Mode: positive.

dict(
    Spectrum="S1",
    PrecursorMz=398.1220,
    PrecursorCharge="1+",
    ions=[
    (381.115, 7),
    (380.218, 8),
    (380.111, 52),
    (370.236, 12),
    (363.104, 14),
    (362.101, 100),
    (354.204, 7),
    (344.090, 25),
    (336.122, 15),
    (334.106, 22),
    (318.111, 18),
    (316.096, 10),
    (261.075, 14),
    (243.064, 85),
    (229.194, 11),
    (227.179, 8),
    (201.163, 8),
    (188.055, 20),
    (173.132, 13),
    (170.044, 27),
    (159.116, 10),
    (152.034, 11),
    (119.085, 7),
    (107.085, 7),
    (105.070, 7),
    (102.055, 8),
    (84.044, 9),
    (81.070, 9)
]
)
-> C21H20NO7+; most likely C21H19NO7 as [M+H]+. No structure assigned. Retention 5.2 min.
Fragment ions: 81.070 C6H9+; 84.044 C4H6NO+; 102.055 C4H8NO2+; 105.070 C8H9+; 107.085 C8H11+; 119.085 C9H11+; 152.034 C7H6NO3+; 159.116 C12H15+; 170.044 C7H8NO4+; 188.055 C7H10NO5+; 243.064 C14H11O4+; 261.075 C14H13O5+; 316.096 C20H14NO3+; 318.111 C20H16NO3+; 334.106 C20H16NO4+; 336.122 C20H18NO4+; 344.090 C21H14NO4+; 362.101 C21H16NO5+; 380.111 C21H18NO6+

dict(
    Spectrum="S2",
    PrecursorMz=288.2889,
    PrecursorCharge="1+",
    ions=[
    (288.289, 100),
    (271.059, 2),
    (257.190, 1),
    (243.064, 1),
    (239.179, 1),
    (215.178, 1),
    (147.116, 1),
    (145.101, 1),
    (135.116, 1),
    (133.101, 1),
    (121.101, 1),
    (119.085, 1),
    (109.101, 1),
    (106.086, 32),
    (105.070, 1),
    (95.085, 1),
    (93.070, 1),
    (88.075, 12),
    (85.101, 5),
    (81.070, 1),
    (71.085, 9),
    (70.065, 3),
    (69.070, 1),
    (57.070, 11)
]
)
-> The ion is C17H38NO2+. Retention 5.3 min.
Fragment ions: 57.070 C4H9+; 71.085 C5H11+; 85.101 C6H13+; 288.289 C17H38NO2+ (precursor)

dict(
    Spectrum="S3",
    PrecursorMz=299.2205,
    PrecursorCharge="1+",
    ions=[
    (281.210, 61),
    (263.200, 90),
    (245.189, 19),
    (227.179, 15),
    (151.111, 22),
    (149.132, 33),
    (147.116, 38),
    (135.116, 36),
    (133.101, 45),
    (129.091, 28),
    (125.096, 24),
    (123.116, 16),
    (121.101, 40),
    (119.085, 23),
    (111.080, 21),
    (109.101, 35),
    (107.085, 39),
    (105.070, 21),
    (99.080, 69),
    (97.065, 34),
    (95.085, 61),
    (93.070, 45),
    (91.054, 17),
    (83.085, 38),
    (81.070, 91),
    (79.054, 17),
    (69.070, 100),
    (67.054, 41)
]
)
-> The ion is C17H31O4+. Retention 5.3 min.
Fragment ions: 67.054 C5H7+; 69.070 C5H9+; 79.054 C6H7+; 81.070 C6H9+; 83.085 C6H11+; 91.054 C7H7+; 93.070 C7H9+; 95.085 C7H11+; 97.065 C6H9O+; 99.080 C6H11O+; 105.070 C8H9+; 107.085 C8H11+; 109.101 C8H13+; 111.080 C7H11O+; 119.085 C9H11+; 123.116 C9H15+; 125.096 C8H13O+; 129.091 C7H13O2+; 133.101 C10H13+; 135.116 C10H15+; 147.116 C11H15+; 149.132 C11H17+; 151.111 C10H15O+; 227.179 C17H23+; 245.189 C17H25O+; 263.200 C17H27O2+; 281.210 C17H29O3+

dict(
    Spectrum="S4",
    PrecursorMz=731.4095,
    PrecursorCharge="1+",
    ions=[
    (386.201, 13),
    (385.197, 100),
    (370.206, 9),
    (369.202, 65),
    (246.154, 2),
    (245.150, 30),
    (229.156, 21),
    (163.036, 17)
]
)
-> Not annotated. Retention 5.4 min.

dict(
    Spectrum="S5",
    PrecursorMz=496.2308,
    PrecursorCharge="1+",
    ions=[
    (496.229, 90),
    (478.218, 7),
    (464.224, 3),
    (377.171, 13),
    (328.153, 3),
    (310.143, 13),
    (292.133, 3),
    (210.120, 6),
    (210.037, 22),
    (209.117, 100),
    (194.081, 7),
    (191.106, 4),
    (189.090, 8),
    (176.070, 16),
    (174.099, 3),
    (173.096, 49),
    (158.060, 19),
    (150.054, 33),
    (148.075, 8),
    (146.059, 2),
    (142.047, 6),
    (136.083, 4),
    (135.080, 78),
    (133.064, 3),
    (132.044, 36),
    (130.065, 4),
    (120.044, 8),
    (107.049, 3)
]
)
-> C28H34NO7+; most likely C28H33NO7 as [M+H]+. No structure assigned. Class: Benzene and substituted derivatives. Retention 5.4 min.
Fragment ions: 120.044 C7H6NO+; 130.065 C9H8N+; 132.044 C8H6NO+; 135.080 C9H11O+; 148.075 C9H10NO+; 150.054 C8H8NO2+; 158.060 C10H8NO+; 173.096 C12H13O+; 176.070 C10H10NO2+; 189.090 C12H13O2+; 194.081 C10H12NO3+; 209.117 C12H17O3+; 310.143 C19H20NO3+; 496.229 C28H34NO7+ (precursor)
Possible structures for C28H33NO7 [M+H]+ (probability): CC(C)(c1ccc(OCC(O)CO)cc1)c1ccc(OCC(O)CNc2ccccc2C(=O)O)cc1 (in silico) 0.22; none of these 0.78

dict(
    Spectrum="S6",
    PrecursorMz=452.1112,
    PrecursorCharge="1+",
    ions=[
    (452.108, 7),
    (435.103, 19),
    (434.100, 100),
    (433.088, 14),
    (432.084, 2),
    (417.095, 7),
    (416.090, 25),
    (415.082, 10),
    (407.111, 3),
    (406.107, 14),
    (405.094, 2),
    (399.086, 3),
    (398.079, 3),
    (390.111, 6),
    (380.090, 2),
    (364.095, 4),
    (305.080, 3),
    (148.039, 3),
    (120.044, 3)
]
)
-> The ion is C27H18NO6+. Retention 5.5 min.
Fragment ions: 390.111 C26H16NO3+; 406.107 C26H16NO4+; 416.090 C27H14NO4+; 434.100 C27H16NO5+; 452.108 C27H18NO6+ (precursor)

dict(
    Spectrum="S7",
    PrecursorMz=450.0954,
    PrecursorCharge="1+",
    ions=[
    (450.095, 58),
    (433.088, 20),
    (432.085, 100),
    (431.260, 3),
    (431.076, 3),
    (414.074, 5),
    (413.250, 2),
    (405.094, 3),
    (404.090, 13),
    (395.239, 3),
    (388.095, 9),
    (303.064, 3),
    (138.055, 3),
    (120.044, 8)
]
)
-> Best ion formula, uncertain: C27H16NO6+. Retention 5.5 min.
Fragment ions: 120.044 C7H6NO+; 388.095 C26H14NO3+; 404.090 C26H14NO4+; 432.085 C27H14NO5+; 450.095 C27H16NO6+ (precursor)

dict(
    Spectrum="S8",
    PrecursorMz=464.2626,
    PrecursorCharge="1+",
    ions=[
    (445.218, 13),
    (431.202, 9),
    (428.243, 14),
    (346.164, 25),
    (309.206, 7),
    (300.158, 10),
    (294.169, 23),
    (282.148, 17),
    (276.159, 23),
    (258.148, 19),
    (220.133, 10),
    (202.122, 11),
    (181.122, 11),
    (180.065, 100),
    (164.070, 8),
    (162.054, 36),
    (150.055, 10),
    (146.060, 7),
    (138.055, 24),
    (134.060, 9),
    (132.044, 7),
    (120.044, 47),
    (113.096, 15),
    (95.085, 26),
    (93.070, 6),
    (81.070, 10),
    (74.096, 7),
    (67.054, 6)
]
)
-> C25H38NO7+; most likely C25H37NO7 as [M+H]+. No structure assigned. Retention 5.6 min.
Fragment ions: 67.054 C5H7+; 74.096 C4H12N+; 81.070 C6H9+; 93.070 C7H9+; 95.085 C7H11+; 113.096 C7H13O+; 120.044 C7H6NO+; 132.044 C8H6NO+; 134.060 C8H8NO+; 138.055 C7H8NO2+; 146.060 C9H8NO+; 150.055 C8H8NO2+; 162.054 C9H8NO2+; 164.070 C9H10NO2+; 180.065 C9H10NO3+; 181.122 C11H17O2+; 202.122 C13H16NO+; 220.133 C13H18NO2+; 258.148 C16H20NO2+; 276.159 C16H22NO3+; 294.169 C16H24NO4+; 300.158 C18H22NO3+; 309.206 C18H29O4+; 346.164 C19H24NO5+; 428.243 C25H34NO5+
Possible structures for C25H37NO7 [M+H]+ (probability): Cc1nc(C=CC2CC3OC3CCCC(C)C(O)C(C)C(=O)C(C)(C)C(O)CC(=O)O2)co1 (in silico) 0.11; none of these 0.89

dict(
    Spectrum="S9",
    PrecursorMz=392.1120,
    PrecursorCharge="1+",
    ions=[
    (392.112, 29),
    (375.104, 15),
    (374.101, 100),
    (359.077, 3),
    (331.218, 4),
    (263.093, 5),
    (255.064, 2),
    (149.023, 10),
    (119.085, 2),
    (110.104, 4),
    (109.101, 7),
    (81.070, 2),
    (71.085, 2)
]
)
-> Best ion formula, uncertain: C22H18NO6+. Retention 5.6 min.
Fragment ions: 149.023 C8H5O3+; 374.101 C22H16NO5+; 392.112 C22H18NO6+ (precursor)

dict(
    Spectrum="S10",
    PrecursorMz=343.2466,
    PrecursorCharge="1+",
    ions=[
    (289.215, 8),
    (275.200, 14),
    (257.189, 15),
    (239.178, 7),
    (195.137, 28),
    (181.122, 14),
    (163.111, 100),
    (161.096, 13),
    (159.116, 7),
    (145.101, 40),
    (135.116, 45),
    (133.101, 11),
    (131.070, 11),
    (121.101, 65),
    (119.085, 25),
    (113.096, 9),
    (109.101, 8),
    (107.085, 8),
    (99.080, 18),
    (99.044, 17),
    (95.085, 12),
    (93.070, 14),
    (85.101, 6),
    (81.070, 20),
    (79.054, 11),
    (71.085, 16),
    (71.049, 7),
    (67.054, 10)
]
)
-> C19H35O5+; most likely C19H34O5 as [M+H]+. No structure assigned. Retention 5.6 min.
Fragment ions: 67.054 C5H7+; 71.049 C4H7O+; 71.085 C5H11+; 79.054 C6H7+; 81.070 C6H9+; 85.101 C6H13+; 93.070 C7H9+; 95.085 C7H11+; 99.044 C5H7O2+; 99.080 C6H11O+; 107.085 C8H11+; 109.101 C8H13+; 113.096 C7H13O+; 119.085 C9H11+; 131.070 C6H11O3+; 133.101 C10H13+; 135.116 C10H15+; 145.101 C11H13+; 159.116 C12H15+; 161.096 C11H13O+; 163.111 C11H15O+; 181.122 C11H17O2+; 195.137 C12H19O2+; 239.178 C18H23+; 257.189 C18H25O+; 275.200 C18H27O2+; 289.215 C19H29O2+

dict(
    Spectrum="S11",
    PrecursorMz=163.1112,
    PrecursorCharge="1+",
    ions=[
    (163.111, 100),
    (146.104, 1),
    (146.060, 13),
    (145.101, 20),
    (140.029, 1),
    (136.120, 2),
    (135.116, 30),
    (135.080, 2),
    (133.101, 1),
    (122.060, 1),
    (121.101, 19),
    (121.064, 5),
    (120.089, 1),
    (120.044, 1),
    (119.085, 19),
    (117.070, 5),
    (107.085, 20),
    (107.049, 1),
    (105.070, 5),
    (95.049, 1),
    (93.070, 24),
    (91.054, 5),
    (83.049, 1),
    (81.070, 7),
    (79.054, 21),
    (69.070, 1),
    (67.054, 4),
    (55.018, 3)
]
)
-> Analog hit: 3-(2-methylpropyl)-3a,4,5,6-tetrahydro-2-benzofuran-1(3h)-one | CC(C)CC1OC(=O)C2=CCCCC21 | [M+H-H2O]+ | delta -14.0157 | -CH2. Ion formula C11H15O+. The formula is firmer than the structure. Co-elutes with S10, which gives this ion as a fragment: possibly formed in the source. Retention 5.6 min.
Fragment ions: 55.018 C3H3O+; 67.054 C5H7+; 69.070 C5H9+; 79.054 C6H7+; 81.070 C6H9+; 83.049 C5H7O+; 91.054 C7H7+; 93.070 C7H9+; 95.049 C6H7O+; 105.070 C8H9+; 107.049 C7H7O+; 107.085 C8H11+; 117.070 C9H9+; 119.085 C9H11+; 121.064 C8H9O+; 133.101 C10H13+; 135.080 C9H11O+; 135.116 C10H15+; 145.101 C11H13+; 163.111 C11H15O+ (precursor)

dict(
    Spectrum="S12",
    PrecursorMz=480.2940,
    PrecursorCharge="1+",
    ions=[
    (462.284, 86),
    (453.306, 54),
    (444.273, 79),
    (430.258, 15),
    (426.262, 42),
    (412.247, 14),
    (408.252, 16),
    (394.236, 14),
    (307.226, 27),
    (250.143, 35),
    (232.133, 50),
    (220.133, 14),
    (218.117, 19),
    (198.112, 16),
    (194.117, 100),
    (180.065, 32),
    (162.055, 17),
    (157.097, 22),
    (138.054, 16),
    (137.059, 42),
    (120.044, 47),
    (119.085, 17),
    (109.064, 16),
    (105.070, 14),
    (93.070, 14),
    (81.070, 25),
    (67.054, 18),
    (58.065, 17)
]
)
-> The ion is C26H42NO7+. Retention 5.6 min.
Fragment ions: 58.065 C3H8N+; 67.054 C5H7+; 81.070 C6H9+; 93.070 C7H9+; 105.070 C8H9+; 109.064 C7H9O+; 119.085 C9H11+; 120.044 C7H6NO+; 137.059 C8H9O2+; 138.054 C7H8NO2+; 162.055 C9H8NO2+; 180.065 C9H10NO3+; 194.117 C11H16NO2+; 198.112 C10H16NO3+; 218.117 C13H16NO2+; 220.133 C13H18NO2+; 232.133 C14H18NO2+; 250.143 C14H20NO3+; 307.226 C19H31O3+; 394.236 C25H32NO3+; 408.252 C26H34NO3+; 412.247 C25H34NO4+; 426.262 C26H36NO4+; 430.258 C25H36NO5+; 444.273 C26H38NO5+; 462.284 C26H40NO6+

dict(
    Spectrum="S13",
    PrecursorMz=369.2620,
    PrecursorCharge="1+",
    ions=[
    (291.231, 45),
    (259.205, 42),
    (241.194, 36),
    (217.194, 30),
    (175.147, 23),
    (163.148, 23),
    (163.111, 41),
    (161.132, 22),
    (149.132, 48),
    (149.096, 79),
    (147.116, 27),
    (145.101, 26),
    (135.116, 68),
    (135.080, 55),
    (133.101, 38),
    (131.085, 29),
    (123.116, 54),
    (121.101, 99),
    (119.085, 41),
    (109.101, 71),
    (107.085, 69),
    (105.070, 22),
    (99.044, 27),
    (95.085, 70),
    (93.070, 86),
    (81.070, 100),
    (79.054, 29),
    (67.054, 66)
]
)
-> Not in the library, but it fragments like MG 18:3 offset by +15.9949 = +O. Ion C21H37O5+, neutral C21H36O5. Treat the relationship as a lead only. Retention 5.6 min.
Fragment ions: 67.054 C5H7+; 79.054 C6H7+; 81.070 C6H9+; 93.070 C7H9+; 95.085 C7H11+; 105.070 C8H9+; 107.085 C8H11+; 109.101 C8H13+; 119.085 C9H11+; 123.116 C9H15+; 131.085 C10H11+; 133.101 C10H13+; 135.080 C9H11O+; 135.116 C10H15+; 145.101 C11H13+; 147.116 C11H15+; 149.096 C10H13O+; 149.132 C11H17+; 161.132 C12H17+; 163.111 C11H15O+; 163.148 C12H19+; 175.147 C13H19+; 259.205 C18H27O+

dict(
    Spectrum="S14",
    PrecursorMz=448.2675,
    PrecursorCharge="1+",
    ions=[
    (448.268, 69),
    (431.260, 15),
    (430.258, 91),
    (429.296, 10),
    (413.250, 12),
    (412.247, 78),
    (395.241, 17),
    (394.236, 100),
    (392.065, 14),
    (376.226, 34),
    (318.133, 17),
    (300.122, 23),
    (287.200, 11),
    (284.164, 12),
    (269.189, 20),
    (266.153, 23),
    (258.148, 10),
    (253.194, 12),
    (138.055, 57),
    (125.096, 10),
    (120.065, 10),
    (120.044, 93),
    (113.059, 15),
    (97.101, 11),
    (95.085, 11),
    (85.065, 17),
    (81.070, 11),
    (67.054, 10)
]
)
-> The ion is C25H38NO6+. Retention 5.7 min.
Fragment ions: 67.054 C5H7+; 81.070 C6H9+; 85.065 C5H9O+; 95.085 C7H11+; 97.101 C7H13+; 113.059 C6H9O2+; 120.044 C7H6NO+; 120.065 C4H10NO3+; 125.096 C8H13O+; 138.055 C7H8NO2+; 253.194 C19H25+; 258.148 C16H20NO2+; 269.189 C19H25O+; 284.164 C18H22NO2+; 287.200 C19H27O2+; 318.133 C17H20NO5+; 376.226 C25H30NO2+; 394.236 C25H32NO3+; 412.247 C25H34NO4+; 430.258 C25H36NO5+; 448.268 C25H38NO6+ (precursor)

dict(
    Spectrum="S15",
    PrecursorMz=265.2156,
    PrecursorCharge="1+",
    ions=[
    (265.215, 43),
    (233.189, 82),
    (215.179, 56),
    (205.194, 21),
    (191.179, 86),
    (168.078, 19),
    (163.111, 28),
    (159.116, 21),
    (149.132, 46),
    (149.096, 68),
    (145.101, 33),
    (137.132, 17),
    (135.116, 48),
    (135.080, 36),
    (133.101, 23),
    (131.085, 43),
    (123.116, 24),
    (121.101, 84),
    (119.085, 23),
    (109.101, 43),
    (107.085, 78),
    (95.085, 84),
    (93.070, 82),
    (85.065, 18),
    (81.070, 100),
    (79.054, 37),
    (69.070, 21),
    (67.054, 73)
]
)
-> The ion is C17H29O2+. Class: Fatty Acyls. Retention 5.7 min.
Fragment ions: 67.054 C5H7+; 69.070 C5H9+; 79.054 C6H7+; 81.070 C6H9+; 85.065 C5H9O+; 93.070 C7H9+; 95.085 C7H11+; 107.085 C8H11+; 109.101 C8H13+; 119.085 C9H11+; 123.116 C9H15+; 131.085 C10H11+; 133.101 C10H13+; 135.080 C9H11O+; 135.116 C10H15+; 137.132 C10H17+; 145.101 C11H13+; 149.096 C10H13O+; 149.132 C11H17+; 163.111 C11H15O+; 191.179 C14H23+; 205.194 C15H25+; 215.179 C16H23+; 233.189 C16H25O+; 265.215 C17H29O2+ (precursor)

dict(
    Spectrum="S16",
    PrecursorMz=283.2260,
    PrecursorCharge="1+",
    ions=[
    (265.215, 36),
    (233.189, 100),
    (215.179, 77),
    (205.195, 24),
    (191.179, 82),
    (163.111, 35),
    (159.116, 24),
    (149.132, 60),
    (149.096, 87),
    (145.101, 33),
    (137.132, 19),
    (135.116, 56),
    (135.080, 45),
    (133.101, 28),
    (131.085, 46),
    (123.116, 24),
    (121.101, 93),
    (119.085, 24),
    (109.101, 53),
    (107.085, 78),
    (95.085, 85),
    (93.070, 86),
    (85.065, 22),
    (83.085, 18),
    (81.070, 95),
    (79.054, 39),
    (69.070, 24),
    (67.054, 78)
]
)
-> The ion is C17H31O3+. Retention 5.7 min.
Fragment ions: 67.054 C5H7+; 69.070 C5H9+; 79.054 C6H7+; 81.070 C6H9+; 83.085 C6H11+; 85.065 C5H9O+; 93.070 C7H9+; 95.085 C7H11+; 107.085 C8H11+; 109.101 C8H13+; 119.085 C9H11+; 123.116 C9H15+; 131.085 C10H11+; 133.101 C10H13+; 135.080 C9H11O+; 135.116 C10H15+; 137.132 C10H17+; 145.101 C11H13+; 149.096 C10H13O+; 149.132 C11H17+; 191.179 C14H23+; 205.195 C15H25+; 215.179 C16H23+; 233.189 C16H25O+; 265.215 C17H29O2+

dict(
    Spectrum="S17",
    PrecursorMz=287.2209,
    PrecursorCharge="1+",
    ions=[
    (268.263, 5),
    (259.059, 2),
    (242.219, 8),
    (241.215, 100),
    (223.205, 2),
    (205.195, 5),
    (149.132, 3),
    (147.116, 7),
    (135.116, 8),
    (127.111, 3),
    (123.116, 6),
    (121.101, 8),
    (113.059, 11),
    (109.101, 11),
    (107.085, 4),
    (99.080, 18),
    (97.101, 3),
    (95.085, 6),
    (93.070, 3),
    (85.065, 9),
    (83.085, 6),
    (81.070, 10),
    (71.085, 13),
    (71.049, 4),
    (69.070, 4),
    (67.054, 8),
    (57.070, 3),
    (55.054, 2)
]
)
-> C16H31O4+; most likely C16H30O4 as [M+H]+. No structure assigned. Retention 5.8 min.
Fragment ions: 67.054 C5H7+; 69.070 C5H9+; 71.085 C5H11+; 81.070 C6H9+; 83.085 C6H11+; 85.065 C5H9O+; 95.085 C7H11+; 99.080 C6H11O+; 107.085 C8H11+; 109.101 C8H13+; 113.059 C6H9O2+; 123.116 C9H15+; 135.116 C10H15+; 147.116 C11H15+; 205.195 C15H25+; 241.215 C15H29O2+

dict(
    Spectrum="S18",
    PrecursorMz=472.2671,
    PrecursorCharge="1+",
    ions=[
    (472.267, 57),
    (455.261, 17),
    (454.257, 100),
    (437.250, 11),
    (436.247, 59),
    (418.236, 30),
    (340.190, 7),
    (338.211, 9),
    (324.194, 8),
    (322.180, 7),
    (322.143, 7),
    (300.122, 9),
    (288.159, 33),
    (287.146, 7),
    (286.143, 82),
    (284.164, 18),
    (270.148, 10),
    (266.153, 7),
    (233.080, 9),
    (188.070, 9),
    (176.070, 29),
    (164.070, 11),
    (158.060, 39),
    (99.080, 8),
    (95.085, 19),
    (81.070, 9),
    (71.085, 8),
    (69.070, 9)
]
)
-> The ion is C27H38NO6+. Retention 5.9 min.
Fragment ions: 69.070 C5H9+; 71.085 C5H11+; 81.070 C6H9+; 95.085 C7H11+; 99.080 C6H11O+; 158.060 C10H8NO+; 164.070 C9H10NO2+; 176.070 C10H10NO2+; 188.070 C11H10NO2+; 233.080 C13H13O4+; 266.153 C18H20NO+; 270.148 C17H20NO2+; 284.164 C18H22NO2+; 286.143 C17H20NO3+; 288.159 C17H22NO3+; 300.122 C17H18NO4+; 322.180 C21H24NO2+; 324.194 C21H26NO2+; 338.211 C22H28NO2+; 340.190 C21H26NO3+; 418.236 C27H32NO3+; 436.247 C27H34NO4+; 454.257 C27H36NO5+; 472.267 C27H38NO6+ (precursor)

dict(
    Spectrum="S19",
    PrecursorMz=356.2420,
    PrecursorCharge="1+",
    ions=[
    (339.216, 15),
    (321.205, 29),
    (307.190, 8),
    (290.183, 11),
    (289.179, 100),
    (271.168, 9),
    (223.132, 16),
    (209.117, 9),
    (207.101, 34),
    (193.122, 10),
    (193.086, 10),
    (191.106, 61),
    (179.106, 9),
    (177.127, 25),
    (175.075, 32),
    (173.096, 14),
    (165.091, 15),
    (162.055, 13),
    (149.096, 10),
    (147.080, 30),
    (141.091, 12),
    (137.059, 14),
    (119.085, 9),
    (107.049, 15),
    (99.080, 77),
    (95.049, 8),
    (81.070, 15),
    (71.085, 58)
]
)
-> The ion is C19H34NO5+. Retention 5.9 min.
Fragment ions: 71.085 C5H11+; 81.070 C6H9+; 95.049 C6H7O+; 99.080 C6H11O+; 107.049 C7H7O+; 119.085 C9H11+; 137.059 C8H9O2+; 141.091 C8H13O2+; 147.080 C10H11O+; 149.096 C10H13O+; 162.055 C9H8NO2+; 165.091 C10H13O2+; 173.096 C12H13O+; 175.075 C11H11O2+; 177.127 C12H17O+; 179.106 C11H15O2+; 191.106 C12H15O2+; 193.086 C11H13O3+; 193.122 C12H17O2+; 209.117 C12H17O3+; 223.132 C13H19O3+; 271.168 C18H23O2+; 289.179 C18H25O3+; 307.190 C18H27O4+; 321.205 C19H29O4+; 339.216 C19H31O5+

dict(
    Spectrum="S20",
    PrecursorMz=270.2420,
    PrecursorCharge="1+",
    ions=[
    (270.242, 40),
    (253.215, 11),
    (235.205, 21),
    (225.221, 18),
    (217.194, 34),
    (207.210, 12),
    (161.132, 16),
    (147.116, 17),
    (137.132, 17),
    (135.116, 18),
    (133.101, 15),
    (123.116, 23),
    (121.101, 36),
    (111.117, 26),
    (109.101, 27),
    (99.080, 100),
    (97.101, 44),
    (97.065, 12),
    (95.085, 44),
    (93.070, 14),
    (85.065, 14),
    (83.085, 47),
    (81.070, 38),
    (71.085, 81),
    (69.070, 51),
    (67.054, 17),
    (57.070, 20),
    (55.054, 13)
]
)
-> The ion is C16H32NO2+. Retention 5.9 min.
Fragment ions: 55.054 C4H7+; 57.070 C4H9+; 67.054 C5H7+; 69.070 C5H9+; 71.085 C5H11+; 81.070 C6H9+; 83.085 C6H11+; 85.065 C5H9O+; 93.070 C7H9+; 95.085 C7H11+; 97.065 C6H9O+; 97.101 C7H13+; 99.080 C6H11O+; 109.101 C8H13+; 111.117 C8H15+; 123.116 C9H15+; 133.101 C10H13+; 135.116 C10H15+; 137.132 C10H17+; 147.116 C11H15+; 207.210 C15H27+; 217.194 C16H25+; 225.221 C15H29O+; 235.205 C16H27O+; 253.215 C16H29O2+; 270.242 C16H32NO2+ (precursor)

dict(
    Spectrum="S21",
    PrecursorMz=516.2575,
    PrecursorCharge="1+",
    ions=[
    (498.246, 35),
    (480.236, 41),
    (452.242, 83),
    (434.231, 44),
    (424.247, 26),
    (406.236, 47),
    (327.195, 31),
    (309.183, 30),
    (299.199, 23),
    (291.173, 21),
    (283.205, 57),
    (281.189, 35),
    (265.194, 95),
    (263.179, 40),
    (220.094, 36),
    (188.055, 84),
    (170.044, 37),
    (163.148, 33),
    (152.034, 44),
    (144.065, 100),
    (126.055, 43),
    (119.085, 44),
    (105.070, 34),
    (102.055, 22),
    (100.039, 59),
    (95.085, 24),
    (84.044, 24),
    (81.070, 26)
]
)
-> The ion is C28H38NO8+. Retention 6.0 min.
Fragment ions: 81.070 C6H9+; 84.044 C4H6NO+; 95.085 C7H11+; 100.039 C4H6NO2+; 102.055 C4H8NO2+; 105.070 C8H9+; 119.085 C9H11+; 126.055 C6H8NO2+; 144.065 C6H10NO3+; 152.034 C7H6NO3+; 163.148 C12H19+; 170.044 C7H8NO4+; 188.055 C7H10NO5+; 263.179 C20H23+; 265.194 C20H25+; 281.189 C20H25O+; 283.205 C20H27O+; 291.173 C21H23O+; 299.199 C20H27O2+; 309.183 C21H25O2+; 327.195 C21H27O3+; 406.236 C26H32NO3+; 424.247 C26H34NO4+; 434.231 C27H32NO4+; 452.242 C27H34NO5+; 480.236 C28H34NO6+; 498.246 C28H36NO7+

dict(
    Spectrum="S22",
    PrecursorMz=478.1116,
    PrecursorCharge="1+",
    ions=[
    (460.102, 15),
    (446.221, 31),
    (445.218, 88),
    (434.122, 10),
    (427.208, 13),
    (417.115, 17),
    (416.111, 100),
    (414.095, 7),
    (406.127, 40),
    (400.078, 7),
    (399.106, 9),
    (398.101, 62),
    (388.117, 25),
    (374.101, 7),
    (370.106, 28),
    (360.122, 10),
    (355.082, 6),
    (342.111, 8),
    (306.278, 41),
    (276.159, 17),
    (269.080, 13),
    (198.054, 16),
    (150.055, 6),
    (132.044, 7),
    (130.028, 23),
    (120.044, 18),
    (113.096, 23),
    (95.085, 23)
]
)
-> C25H20NO9+; most likely C25H19NO9 as [M+H]+. No structure assigned. Retention 6.0 min.
Fragment ions: 95.085 C7H11+; 120.044 C7H6NO+; 132.044 C8H6NO+; 150.055 C8H8NO2+; 198.054 C12H8NO2+; 269.080 C16H13O4+; 342.111 C22H16NO3+; 360.122 C22H18NO4+; 370.106 C23H16NO4+; 374.101 C22H16NO5+; 388.117 C23H18NO5+; 398.101 C24H16NO5+; 406.127 C23H20NO6+; 414.095 C24H16NO6+; 416.111 C24H18NO6+; 434.122 C24H20NO7+; 460.102 C25H18NO8+

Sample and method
Organism or sample type: Alternaria
MS platform: Q Exactive
Time: 3 weeks
Method: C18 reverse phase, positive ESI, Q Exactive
Material: fungal culture extract
Extract: ethyl acetate
Title: Chemical and Genetic Fungal Diversity
Repository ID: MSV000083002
